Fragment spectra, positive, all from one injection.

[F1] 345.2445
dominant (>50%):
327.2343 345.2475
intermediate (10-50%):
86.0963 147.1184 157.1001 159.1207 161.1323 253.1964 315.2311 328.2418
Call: The ion is best explained as C22H33O3+. Eluted at 267 s.
Annotated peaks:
  345.2475 C22H33O3+ (precursor)
  327.2343 C22H31O2+ (loss of H2O)
  315.2311 C21H31O2+ (loss of CH2O)
  253.1964 C19H25+ (loss of C3H8O3)
  161.1323 C12H17+ (loss of C10H16O3)
  157.1001 C12H13+ (loss of C10H20O3)
  147.1184 C11H15+ (loss of C11H18O3)

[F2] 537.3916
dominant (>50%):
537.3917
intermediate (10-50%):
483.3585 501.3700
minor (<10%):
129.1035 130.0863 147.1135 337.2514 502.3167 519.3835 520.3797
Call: C30H53N2O6+; most likely C30H52N2O6 as [M+H]+. No structure assigned. Likely class: Steroids and steroid derivatives. Confidence 0.91. Eluted at 264 s.
Candidates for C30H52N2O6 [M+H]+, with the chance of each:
  Lys-CA, CC(CCC(=O)NC(CCCCN)C(=O)O)C1CCC2C3C(O)CC4CC(O)CCC4(C)C3CC(O)C12C (0.30)
  CC(CCC(=O)NC(CCCCN)C(=O)O)C1CCC2C3CC(O)C4CC(O)CCC4(C)C3CC(O)C12C (in silico) (0.05)
  none of these (0.65)
Annotated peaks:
  537.3917 C30H53N2O6+ (precursor)
  519.3835 C30H51N2O5+ (loss of H2O)
  501.3700 C30H49N2O4+ (loss of 2 H2O)
  483.3585 C30H47N2O3+ (loss of 3 H2O)
  337.2514 C19H33N2O3+
  147.1135 C6H15N2O2+
  130.0863 C6H12NO2+
  129.1035 C6H13N2O+

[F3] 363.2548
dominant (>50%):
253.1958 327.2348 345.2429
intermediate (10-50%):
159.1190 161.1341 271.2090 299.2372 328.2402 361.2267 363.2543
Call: Ion formula C22H35O4+; adduct and structure open. Confidence 0.98. Eluted at 273 s.
Annotated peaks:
  363.2543 C22H35O4+ (precursor)
  345.2429 C22H33O3+ (loss of H2O)
  327.2348 C22H31O2+ (loss of 2 H2O)
  299.2372 C21H31O+ (loss of CH2O2 + H2O)
  271.2090 C19H27O+ (loss of C3H8O3)
  253.1958 C19H25+ (loss of C3H10O4)
  161.1341 C12H17+
  159.1190 C12H15+

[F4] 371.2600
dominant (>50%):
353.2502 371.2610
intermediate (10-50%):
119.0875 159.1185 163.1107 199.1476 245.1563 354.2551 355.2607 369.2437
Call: Ion formula C24H35O3+; adduct and structure open. Likely class: Steroids and steroid derivatives. Possibly formed in the source. Confidence 0.97. Eluted at 258 s.
Annotated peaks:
  371.2610 C24H35O3+ (precursor)
  353.2502 C24H33O2+ (loss of H2O)
  245.1563 C16H21O2+ (loss of C8H14O)
  199.1476 C15H19+ (loss of C9H16O3)
  163.1107 C11H15O+
  159.1185 C12H15+
  119.0875 C9H11+

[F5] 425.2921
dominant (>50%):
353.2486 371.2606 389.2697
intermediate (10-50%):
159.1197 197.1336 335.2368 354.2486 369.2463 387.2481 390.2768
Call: C24H41O6+; most likely C24H40O6 as [M+H]+. No structure assigned. Likely class: Steroids and steroid derivatives. Confidence 0.93. Eluted at 280 s.
Annotated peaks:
  389.2697 C24H37O4+ (loss of 2 H2O)
  371.2606 C24H35O3+ (loss of 3 H2O)
  353.2486 C24H33O2+ (loss of H8O4)
  335.2368 C24H31O+ (loss of H10O5)
  197.1336 C15H17+

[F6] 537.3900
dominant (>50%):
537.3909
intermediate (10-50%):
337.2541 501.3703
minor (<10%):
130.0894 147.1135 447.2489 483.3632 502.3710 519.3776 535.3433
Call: Ion formula C30H53N2O6+; adduct and structure open. Likely class: Steroids and steroid derivatives. Confidence 0.97. Eluted at 266 s.
Candidates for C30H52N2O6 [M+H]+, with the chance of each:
  Lys-CA, CC(CCC(=O)NC(CCCCN)C(=O)O)C1CCC2C3C(O)CC4CC(O)CCC4(C)C3CC(O)C12C (0.14)
  CC(CCC(=O)C(N)(CCCCN)C(=O)O)C1CCC2C3C(O)CC4CC(O)CCC4(C)C3CC(O)C12C (0.06)
  none of these (0.80)
Annotated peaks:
  537.3909 C30H53N2O6+ (precursor)
  519.3776 C30H51N2O5+ (loss of H2O)
  501.3703 C30H49N2O4+ (loss of 2 H2O)
  483.3632 C30H47N2O3+ (loss of 3 H2O)
  147.1135 C6H15N2O2+

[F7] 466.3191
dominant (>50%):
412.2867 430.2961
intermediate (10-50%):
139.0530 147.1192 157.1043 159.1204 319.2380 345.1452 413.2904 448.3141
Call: Ion formula C26H44NO6+; adduct and structure open. Likely class: Steroids and steroid derivatives. Confidence 0.93. Eluted at 267 s.
Candidates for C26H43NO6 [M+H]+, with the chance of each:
  glycohyocholic acid, CC(CCC(=O)NCC(=O)O)C1CCC2C3C(O)C(O)C4CC(O)CCC4(C)C3CCC12C (0.04)
  CC(CCC(=O)NCC(=O)O)C1CCC2C3CC(O)C4C(O)CCCC4(C)C3CC(O)C12C (0.04)
  CC(CCC(=O)NCC(=O)O)C1CCC2C3CC(O)C4CC(O)CCC4(C)C3CC(O)C12C (0.04)
  none of these (0.88)
Annotated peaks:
  430.2961 C26H40NO4+ (loss of 2 H2O)
  412.2867 C26H38NO3+ (loss of 3 H2O)
  147.1192 C11H15+
  139.0530 C11H7+

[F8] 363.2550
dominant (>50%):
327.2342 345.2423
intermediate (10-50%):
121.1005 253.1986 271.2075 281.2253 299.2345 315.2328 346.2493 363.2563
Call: Ion formula C22H35O4+; adduct and structure open. Confidence 0.97. Eluted at 267 s.
Annotated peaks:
  363.2563 C22H35O4+ (precursor)
  345.2423 C22H33O3+ (loss of H2O)
  327.2342 C22H31O2+ (loss of 2 H2O)
  315.2328 C21H31O2+ (loss of CH4O2)
  281.2253 C21H29+ (loss of CH6O4)
  271.2075 C19H27O+ (loss of C3H8O3)
  253.1986 C19H25+ (loss of C3H10O4)
  121.1005 C9H13+

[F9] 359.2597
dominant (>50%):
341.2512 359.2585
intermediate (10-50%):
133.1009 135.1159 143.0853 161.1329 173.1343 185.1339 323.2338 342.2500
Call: Ion formula C23H35O3+; adduct and structure open. Confidence 0.91. Eluted at 270 s.
Annotated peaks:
  359.2585 C23H35O3+ (precursor)
  341.2512 C23H33O2+ (loss of H2O)
  185.1339 C14H17+ (loss of C9H18O3)
  173.1343 C13H17+ (loss of C10H18O3)
  161.1329 C12H17+ (loss of C11H18O3)
  143.0853 C11H11+
  135.1159 C10H15+
  133.1009 C10H13+

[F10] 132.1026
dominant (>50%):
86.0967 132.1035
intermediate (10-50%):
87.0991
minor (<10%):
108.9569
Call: C6H14NO2+; most likely C6H13NO2 as [M+H]+. No structure assigned. Likely class: Carboxylic acids and derivatives. Confidence 0.93. Eluted at 274 s.
Candidates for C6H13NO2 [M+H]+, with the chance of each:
  Isoleucine, CCC(C)C(N)C(=O)O (0.27)
  Leucine, CC(C)CC(N)C(=O)O (0.05)
  none of these (0.68)
Annotated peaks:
  132.1035 C6H14NO2+ (precursor)
  86.0967 C5H12N+ (loss of CH2O2)

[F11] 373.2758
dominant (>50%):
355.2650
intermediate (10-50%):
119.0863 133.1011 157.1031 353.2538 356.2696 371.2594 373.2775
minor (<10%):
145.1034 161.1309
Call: C24H37O3+; most likely C24H40O5 as [M+H-2H2O]+. No structure assigned. Likely class: Steroids and steroid derivatives. Confidence 0.82. Eluted at 268 s.
Annotated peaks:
  373.2775 C24H37O3+ (precursor)
  355.2650 C24H35O2+ (loss of H2O)
  157.1031 C12H13+
  145.1034 C11H13+
  133.1011 C10H13+
  119.0863 C9H11+

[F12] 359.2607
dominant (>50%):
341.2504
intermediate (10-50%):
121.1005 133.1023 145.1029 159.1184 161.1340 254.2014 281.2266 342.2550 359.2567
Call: Ion formula C23H35O3+; adduct and structure open. Confidence 0.98. Eluted at 269 s.
Annotated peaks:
  359.2567 C23H35O3+ (precursor)
  341.2504 C23H33O2+ (loss of H2O)
  281.2266 C21H29+ (loss of C2H6O3)
  161.1340 C12H17+ (loss of C11H18O3)
  159.1184 C12H15+
  145.1029 C11H13+
  133.1023 C10H13+
  121.1005 C9H13+

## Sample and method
Organism or sample type: Mus musculus
MS platform: maXis
Study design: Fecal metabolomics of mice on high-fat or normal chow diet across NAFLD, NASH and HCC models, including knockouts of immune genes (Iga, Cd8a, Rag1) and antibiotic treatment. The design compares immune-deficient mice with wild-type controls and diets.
Time: 11 months
Material: feces
Extract: ethanol-water (9:1)
Health: obese, CD8KO
Strain: C57Bl/6
Genotype: Cd8a knockout
Method: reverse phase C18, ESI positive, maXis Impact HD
Treatment: high-fat diet
Antibiotics: none
Title: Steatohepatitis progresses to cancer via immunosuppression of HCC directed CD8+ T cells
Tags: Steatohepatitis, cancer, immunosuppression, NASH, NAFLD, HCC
